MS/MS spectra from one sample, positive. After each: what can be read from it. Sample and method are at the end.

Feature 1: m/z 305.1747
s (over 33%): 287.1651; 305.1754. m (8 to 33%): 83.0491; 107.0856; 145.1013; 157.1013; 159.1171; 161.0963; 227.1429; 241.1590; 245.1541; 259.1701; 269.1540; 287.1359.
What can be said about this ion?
Fragment formulas: 287.1651 C18H23O3+, 269.1540 C18H21O2+, 259.1701 C17H23O2+, 245.1541 C16H21O2+, 241.1590 C17H21O+, 159.1171 C12H15+. The ion is C18H25O4+. (p = 1.00). It comes off at 413 s.

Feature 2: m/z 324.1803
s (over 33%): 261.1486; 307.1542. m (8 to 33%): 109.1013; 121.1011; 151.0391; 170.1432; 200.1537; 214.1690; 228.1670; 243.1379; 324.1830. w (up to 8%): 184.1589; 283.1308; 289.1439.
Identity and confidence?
Ion C17H26NO5+, likely [M+NH4]+ of C17H22O5; structure open. (p = 0.96). It comes off at 413 s.

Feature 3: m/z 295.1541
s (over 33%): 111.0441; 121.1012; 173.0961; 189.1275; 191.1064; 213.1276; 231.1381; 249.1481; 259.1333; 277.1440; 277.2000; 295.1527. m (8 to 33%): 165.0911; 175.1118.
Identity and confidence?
Fragment formulas: 277.1440 C16H21O4+, 231.1381 C15H19O2+, 121.1012 C9H13+. Ion C16H23O5+, likely [M+H]+ of C16H22O5; structure open. (p = 0.94). It comes off at 416 s.

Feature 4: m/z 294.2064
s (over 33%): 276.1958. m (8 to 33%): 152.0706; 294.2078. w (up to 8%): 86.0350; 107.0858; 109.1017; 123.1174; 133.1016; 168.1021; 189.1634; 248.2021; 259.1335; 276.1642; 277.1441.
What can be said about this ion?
Peaks explained: 276.1958 C17H26NO2+, 189.1634 C14H21+, 168.1021 C9H14NO2+, 152.0706 C8H10NO2+. The ion is C17H28NO3+. (p = 1.00). It comes off at 417 s.

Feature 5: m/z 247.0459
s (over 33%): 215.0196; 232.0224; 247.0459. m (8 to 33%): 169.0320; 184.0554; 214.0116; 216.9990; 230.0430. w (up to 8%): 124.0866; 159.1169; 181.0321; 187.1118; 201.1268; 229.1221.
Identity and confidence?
Peaks explained: 216.9990 C8H9O3S2+, 215.0196 C9H11O2S2+, 169.0320 C8H9O2S+. Ion C10H15O3S2+, likely [M+H]+ of C10H14O3S2; structure open. (p = 0.95). It comes off at 418 s.
Ranked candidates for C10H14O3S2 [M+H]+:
  COc1cc([S+](C)[O-])c(OC)cc1SC (in silico) (16%)
  none of these (84%)

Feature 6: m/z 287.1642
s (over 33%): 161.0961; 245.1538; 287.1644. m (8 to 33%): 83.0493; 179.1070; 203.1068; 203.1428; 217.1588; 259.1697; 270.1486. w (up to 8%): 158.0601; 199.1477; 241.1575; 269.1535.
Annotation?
The ion is C18H23O3+. (p = 0.99). It comes off at 419 s.

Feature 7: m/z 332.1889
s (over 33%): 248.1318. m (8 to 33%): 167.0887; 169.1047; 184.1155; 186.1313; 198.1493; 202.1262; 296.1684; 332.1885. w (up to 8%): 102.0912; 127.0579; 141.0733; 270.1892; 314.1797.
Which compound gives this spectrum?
Fragments: 248.1318 C11H22NO3S+, 202.1262 C10H20NOS+, 169.1047 C10H17S+. Ion C16H30NO4S+, likely [M+H]+ of C16H29NO4S; structure open. (p = 0.91). It comes off at 420 s.

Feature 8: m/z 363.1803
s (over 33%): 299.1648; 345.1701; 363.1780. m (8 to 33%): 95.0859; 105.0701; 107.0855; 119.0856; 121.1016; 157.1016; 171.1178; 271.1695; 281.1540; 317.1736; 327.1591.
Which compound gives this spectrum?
No annotation. It comes off at 422 s.

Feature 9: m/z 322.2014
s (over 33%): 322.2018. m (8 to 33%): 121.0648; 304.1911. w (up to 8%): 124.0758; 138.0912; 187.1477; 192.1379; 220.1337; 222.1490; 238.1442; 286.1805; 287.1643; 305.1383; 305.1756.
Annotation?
Peaks explained: 304.1911 C18H26NO3+, 124.0758 C7H10NO+, 121.0648 C8H9O+. The ion is C18H28NO4+. (p = 1.00). It comes off at 423 s.

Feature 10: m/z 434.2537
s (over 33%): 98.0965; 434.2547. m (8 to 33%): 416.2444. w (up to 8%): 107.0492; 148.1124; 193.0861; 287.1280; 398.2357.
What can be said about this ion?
Fragment formulas: 416.2444 C24H34NO5+, 193.0861 C11H13O3+, 98.0965 C6H12N+. Ion C24H36NO6+, likely [M+H]+ of C24H35NO6; structure open. (p = 0.92). It comes off at 424 s.
Ranked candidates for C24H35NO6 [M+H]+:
  CC1=CC2OC(=O)C(CN3CCCCC3)C2C(OC(=O)C(C)C)CC(C)(O)C=CC1=O (11%)
  none of these (89%)

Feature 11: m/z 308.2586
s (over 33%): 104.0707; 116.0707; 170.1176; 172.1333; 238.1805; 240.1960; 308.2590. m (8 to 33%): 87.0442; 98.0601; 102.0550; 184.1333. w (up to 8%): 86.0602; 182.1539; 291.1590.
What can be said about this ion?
Fragments: 240.1960 C14H26NO2+, 170.1176 C9H16NO2+, 116.0707 C5H10NO2+, 104.0707 C4H10NO2+. The ion is C19H34NO2+. (p = 1.00). It comes off at 427 s.

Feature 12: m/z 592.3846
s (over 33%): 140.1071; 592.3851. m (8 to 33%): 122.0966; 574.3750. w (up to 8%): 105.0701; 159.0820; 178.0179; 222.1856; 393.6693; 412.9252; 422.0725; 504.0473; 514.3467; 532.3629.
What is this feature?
Assigned ions: 574.3750 C33H52NO7+, 140.1071 C8H14NO+, 122.0966 C8H12N+. The ion is C33H54NO8+. (p = 0.91). It comes off at 427 s.

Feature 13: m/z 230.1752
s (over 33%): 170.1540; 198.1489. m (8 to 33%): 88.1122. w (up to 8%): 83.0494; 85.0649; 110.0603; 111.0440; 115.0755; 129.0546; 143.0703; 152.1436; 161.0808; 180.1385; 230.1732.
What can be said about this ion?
Fragment formulas: 198.1489 C11H20NO2+, 170.1540 C10H20NO+, 88.1122 C5H14N+. Ion C12H24NO3+, likely [M+H]+ of C12H23NO3; structure open. Class: Fatty Acyls. (p = 1.00). It comes off at 428 s.

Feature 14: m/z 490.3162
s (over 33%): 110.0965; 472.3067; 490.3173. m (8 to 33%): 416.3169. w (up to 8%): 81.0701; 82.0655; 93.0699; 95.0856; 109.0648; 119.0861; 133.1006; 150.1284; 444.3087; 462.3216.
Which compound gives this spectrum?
Peaks explained: 472.3067 C28H42NO5+, 416.3169 C26H42NO3+, 110.0965 C7H12N+. The ion is C28H44NO6+. (p = 1.00). It comes off at 429 s.

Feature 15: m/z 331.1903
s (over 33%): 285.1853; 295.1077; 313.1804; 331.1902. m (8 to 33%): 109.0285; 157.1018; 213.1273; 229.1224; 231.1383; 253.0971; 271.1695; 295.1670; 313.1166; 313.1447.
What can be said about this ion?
Fragment formulas: 313.1804 C20H25O3+, 285.1853 C19H25O2+. The ion is C20H27O4+. (p = 0.99). It comes off at 431 s.

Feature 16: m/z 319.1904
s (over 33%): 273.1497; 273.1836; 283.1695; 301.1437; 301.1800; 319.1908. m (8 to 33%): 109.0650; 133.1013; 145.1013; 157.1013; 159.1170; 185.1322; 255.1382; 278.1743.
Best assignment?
Main product ions: 301.1800 C19H25O3+, 283.1695 C19H23O2+. The ion is C19H27O4+. (p = 1.00). It comes off at 432 s.

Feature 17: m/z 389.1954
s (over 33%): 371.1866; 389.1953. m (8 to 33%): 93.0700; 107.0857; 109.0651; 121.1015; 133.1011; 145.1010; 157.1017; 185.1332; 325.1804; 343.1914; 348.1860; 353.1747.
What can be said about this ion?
Peaks explained: 371.1866 C22H27O5+, 325.1804 C21H25O3+, 109.0651 C7H9O+. The ion is C22H29O6+. (p = 0.99). It comes off at 432 s.

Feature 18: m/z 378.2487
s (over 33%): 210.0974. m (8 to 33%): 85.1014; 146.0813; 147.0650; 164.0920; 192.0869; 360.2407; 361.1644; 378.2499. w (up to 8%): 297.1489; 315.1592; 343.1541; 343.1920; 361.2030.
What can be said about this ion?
Assigned ions: 210.0974 C7H16NO6+, 192.0869 C7H14NO5+, 164.0920 C6H14NO4+. Ion C18H36NO7+, likely [M+H]+ of C18H35NO7; structure open. (p = 0.96). It comes off at 433 s.

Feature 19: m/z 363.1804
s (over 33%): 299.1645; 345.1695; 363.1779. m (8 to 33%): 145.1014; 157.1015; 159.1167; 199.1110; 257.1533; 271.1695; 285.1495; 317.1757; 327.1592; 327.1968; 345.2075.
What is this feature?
Unassigned. It comes off at 434 s.

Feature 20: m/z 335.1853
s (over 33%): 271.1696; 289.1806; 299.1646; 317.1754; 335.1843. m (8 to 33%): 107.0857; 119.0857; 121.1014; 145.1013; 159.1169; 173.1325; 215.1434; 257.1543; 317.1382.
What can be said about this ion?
The ion is C19H27O5+. (p = 1.00). It comes off at 437 s.

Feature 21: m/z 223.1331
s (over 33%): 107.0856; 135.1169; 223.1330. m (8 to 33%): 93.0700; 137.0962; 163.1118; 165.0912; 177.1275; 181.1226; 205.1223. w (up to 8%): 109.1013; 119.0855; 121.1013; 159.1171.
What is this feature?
Fragments: 135.1169 C10H15+, 107.0856 C8H11+, 93.0700 C7H9+. Ion C13H19O3+, likely [M+H]+ of C13H18O3; structure open. (p = 0.81). It comes off at 437 s.

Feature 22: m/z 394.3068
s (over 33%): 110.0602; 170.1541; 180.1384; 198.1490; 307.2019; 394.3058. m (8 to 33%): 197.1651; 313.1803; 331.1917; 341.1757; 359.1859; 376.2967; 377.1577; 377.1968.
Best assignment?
Main product ions: 307.2019 C17H27N2O3+, 198.1490 C11H20NO2+, 197.1651 C11H21N2O+, 180.1384 C11H18NO+, 170.1541 C10H20NO+, 110.0602 C6H8NO+. The ion is C22H40N3O3+. (p = 0.97). It comes off at 438 s.

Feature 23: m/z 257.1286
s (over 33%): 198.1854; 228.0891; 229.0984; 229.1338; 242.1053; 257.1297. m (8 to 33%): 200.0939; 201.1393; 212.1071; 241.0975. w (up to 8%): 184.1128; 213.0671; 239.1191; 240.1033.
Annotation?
Fragments: 241.0975 C14H13N2O2+, 229.1338 C14H17N2O+, 212.1071 C14H14NO+. The ion is C15H17N2O2+. (p = 1.00). It comes off at 440 s.

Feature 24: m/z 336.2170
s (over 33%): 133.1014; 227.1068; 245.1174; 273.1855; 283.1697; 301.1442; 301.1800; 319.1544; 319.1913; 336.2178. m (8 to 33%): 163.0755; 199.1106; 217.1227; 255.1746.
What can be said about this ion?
Assigned ions: 319.1913 C19H27O4+, 301.1800 C19H25O3+, 273.1855 C18H25O2+. The ion is C19H30NO4+. (p = 0.99). It comes off at 441 s.

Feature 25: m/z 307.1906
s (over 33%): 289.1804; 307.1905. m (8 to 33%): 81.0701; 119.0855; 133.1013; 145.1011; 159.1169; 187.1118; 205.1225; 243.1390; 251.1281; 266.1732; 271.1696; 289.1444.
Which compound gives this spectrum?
Main product ions: 289.1804 C18H25O3+, 271.1696 C18H23O2+, 205.1225 C13H17O2+. The ion is C18H27O4+. (p = 1.00). It comes off at 442 s.

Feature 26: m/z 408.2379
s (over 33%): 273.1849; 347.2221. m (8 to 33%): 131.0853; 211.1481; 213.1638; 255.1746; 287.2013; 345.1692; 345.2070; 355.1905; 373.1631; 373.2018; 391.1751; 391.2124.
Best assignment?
Fragment formulas: 347.2221 C21H31O4+, 273.1849 C18H25O2+, 255.1746 C18H23O+, 211.1481 C16H19+. Ion C22H34NO6+, likely [M+NH4]+ of C22H30O6; structure open. (p = 0.98). It comes off at 444 s.

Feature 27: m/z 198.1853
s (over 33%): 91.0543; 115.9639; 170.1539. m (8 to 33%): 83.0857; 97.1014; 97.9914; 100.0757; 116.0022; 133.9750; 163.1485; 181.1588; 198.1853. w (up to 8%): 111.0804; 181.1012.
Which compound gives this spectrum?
Peaks explained: 181.1588 C12H21O+, 170.1539 C10H20NO+, 163.1485 C12H19+, 97.1014 C7H13+, 91.0543 C7H7+, 83.0857 C6H11+. The ion is C12H24NO+. (p = 0.99). It comes off at 445 s.

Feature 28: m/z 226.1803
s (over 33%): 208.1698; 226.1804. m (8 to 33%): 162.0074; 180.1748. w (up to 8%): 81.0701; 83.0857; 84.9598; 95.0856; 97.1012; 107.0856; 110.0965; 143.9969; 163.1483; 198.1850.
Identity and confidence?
Assigned ions: 208.1698 C13H22NO+, 180.1748 C12H22N+, 95.0856 C7H11+, 83.0857 C6H11+. The ion is C13H24NO2+. (p = 0.99). It comes off at 448 s.

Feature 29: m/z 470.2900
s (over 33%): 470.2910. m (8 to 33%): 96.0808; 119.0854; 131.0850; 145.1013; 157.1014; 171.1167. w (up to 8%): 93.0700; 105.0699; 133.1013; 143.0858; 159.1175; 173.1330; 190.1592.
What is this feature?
Fragments: 171.1167 C13H15+, 157.1014 C12H13+, 145.1013 C11H13+, 119.0854 C9H11+. The ion is C28H40NO5+. (p = 0.99). It comes off at 448 s.

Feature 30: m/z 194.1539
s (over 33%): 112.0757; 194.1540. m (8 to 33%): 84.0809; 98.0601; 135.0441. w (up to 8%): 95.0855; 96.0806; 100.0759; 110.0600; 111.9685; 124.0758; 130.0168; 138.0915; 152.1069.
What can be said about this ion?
The ion is C12H20NO+. (p = 1.00). It comes off at 454 s.

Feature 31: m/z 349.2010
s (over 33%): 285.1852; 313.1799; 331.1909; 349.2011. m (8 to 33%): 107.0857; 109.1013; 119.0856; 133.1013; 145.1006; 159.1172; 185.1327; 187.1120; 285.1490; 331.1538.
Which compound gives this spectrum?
Assigned ions: 331.1909 C20H27O4+, 313.1799 C20H25O3+. The ion is C20H29O5+. (p = 1.00). It comes off at 455 s.

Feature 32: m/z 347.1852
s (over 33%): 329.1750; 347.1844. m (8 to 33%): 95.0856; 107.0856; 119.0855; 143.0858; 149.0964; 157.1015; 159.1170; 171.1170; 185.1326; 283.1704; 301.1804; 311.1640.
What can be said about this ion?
Peaks explained: 329.1750 C20H25O4+, 311.1640 C20H23O3+, 301.1804 C19H25O3+, 283.1704 C19H23O2+, 157.1015 C12H13+, 119.0855 C9H11+. The ion is C20H27O5+. (p = 1.00). It comes off at 455 s.

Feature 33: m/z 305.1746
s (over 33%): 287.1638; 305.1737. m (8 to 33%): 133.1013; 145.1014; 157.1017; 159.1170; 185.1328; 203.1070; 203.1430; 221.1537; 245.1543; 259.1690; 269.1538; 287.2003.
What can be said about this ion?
Fragments: 287.1638 C18H23O3+, 185.1328 C14H17+. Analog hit: parthenolide | C=C1C(=O)OC2C1CCC(C)=CCCC1(C)OC21 | [M+H]+ | delta +56.0262 | +C3H4O. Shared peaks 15, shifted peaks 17. Likely C18H24O4, observed as [M+H]+. Treat the relationship as a lead only. It comes off at 460 s.

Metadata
Source given for the study: environmental samples
MS platform: Q Exactive
Run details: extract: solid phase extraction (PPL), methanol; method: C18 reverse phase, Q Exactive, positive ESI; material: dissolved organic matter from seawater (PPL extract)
Dataset: Lab ETNP 2017 and 2018
